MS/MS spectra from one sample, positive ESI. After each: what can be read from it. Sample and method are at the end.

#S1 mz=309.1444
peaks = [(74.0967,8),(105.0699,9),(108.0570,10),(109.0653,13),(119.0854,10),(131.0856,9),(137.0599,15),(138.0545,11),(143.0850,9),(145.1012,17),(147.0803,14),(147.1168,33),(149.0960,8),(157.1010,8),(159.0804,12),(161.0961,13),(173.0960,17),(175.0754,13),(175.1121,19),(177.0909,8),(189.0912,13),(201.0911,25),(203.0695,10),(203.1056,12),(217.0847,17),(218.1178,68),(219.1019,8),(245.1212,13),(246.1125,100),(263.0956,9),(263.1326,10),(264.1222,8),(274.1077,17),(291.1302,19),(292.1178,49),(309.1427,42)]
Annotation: Ion formula C15H21N2O5+; adduct and structure open. tR 3.1 min.
Fragment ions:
- m/z 74.0967 C4H12N+
- m/z 105.0699 C8H9+
- m/z 108.0570 C7H8O+•
- m/z 109.0653 C7H9O+
- m/z 119.0854 C9H11+
- m/z 131.0856 C10H11+
- m/z 137.0599 C8H9O2+
- m/z 138.0545 C7H8NO2+
- m/z 143.0850 C11H11+
- m/z 145.1012 C11H13+
- m/z 147.0803 C10H11O+
- m/z 147.1168 C11H15+
- m/z 149.0960 C10H13O+
- m/z 157.1010 C12H13+
- m/z 159.0804 C11H11O+
- m/z 161.0961 C11H13O+
- m/z 173.0960 C12H13O+
- m/z 175.0754 C11H11O2+
- m/z 175.1121 C12H15O+
- m/z 177.0909 C11H13O2+
- m/z 189.0912 C12H13O2+
- m/z 201.0911 C13H13O2+
- m/z 218.1178 C13H16NO2+ (loss of C2H5NO3)
- m/z 219.1019 C13H15O3+ (loss of C2H6N2O2)
- m/z 246.1125 C14H16NO3+ (loss of CH5NO2)
- m/z 274.1077 C15H16NO4+ (loss of H2O + NH3)
- m/z 309.1427 precursor

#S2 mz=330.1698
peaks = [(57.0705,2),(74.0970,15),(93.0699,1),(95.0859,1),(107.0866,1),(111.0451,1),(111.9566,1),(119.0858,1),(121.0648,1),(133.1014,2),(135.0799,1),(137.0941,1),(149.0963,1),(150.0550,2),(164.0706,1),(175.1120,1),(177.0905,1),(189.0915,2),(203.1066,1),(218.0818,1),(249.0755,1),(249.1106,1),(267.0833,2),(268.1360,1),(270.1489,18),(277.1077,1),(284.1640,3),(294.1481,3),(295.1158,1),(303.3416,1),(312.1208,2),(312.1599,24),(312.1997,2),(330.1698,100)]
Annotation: Ion formula C19H24NO4+; adduct and structure open. tR 3.1 min.
Fragment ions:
- m/z 57.0705 C4H9+
- m/z 74.0970 C4H12N+
- m/z 93.0699 C7H9+
- m/z 95.0859 C7H11+
- m/z 107.0866 C8H11+
- m/z 121.0648 C8H9O+
- m/z 133.1014 C10H13+
- m/z 149.0963 C10H13O+
- m/z 150.0550 C8H8NO2+
- m/z 164.0706 C9H10NO2+
- m/z 189.0915 C12H13O2+
- m/z 203.1066 C13H15O2+
- m/z 218.0818 C12H12NO3+
- m/z 270.1489 C17H20NO2+ (loss of C2H4O2)
- m/z 312.1599 C19H22NO3+ (loss of H2O)
- m/z 330.1698 precursor

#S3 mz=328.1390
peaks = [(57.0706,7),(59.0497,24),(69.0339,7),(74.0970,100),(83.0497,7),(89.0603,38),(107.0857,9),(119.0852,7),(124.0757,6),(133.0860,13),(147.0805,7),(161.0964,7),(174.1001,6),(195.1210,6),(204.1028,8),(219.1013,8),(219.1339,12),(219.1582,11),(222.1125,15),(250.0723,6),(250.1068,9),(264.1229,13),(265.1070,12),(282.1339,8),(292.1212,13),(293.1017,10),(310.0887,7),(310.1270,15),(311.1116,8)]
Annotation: Ion formula C15H22NO7+; adduct and structure open. tR 3.2 min.
Fragment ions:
- m/z 57.0706 C4H9+
- m/z 59.0497 C3H7O+
- m/z 69.0339 C4H5O+
- m/z 83.0497 C5H7O+
- m/z 89.0603 C4H9O2+
- m/z 107.0857 C8H11+
- m/z 119.0852 C9H11+
- m/z 133.0860 C6H13O3+
- m/z 147.0805 C10H11O+
- m/z 161.0964 C11H13O+
- m/z 204.1028 C12H14NO2+
- m/z 219.1013 C13H15O3+
- m/z 222.1125 C12H16NO3+
- m/z 250.0723 C12H12NO5+ (loss of C3H10O2)
- m/z 264.1229 C14H18NO4+ (loss of CH2O2 + H2O)
- m/z 265.1070 C14H17O5+ (loss of CH5NO2)
- m/z 282.1339 C14H20NO5+ (loss of CH2O2)

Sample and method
Source given for the study: environmental samples
MS platform: Q Exactive
Run details: setting: CTD cast seawater; material: seawater dissolved organic matter (PPL extract); method: LC-MS/MS positive mode, Q Exactive
Title: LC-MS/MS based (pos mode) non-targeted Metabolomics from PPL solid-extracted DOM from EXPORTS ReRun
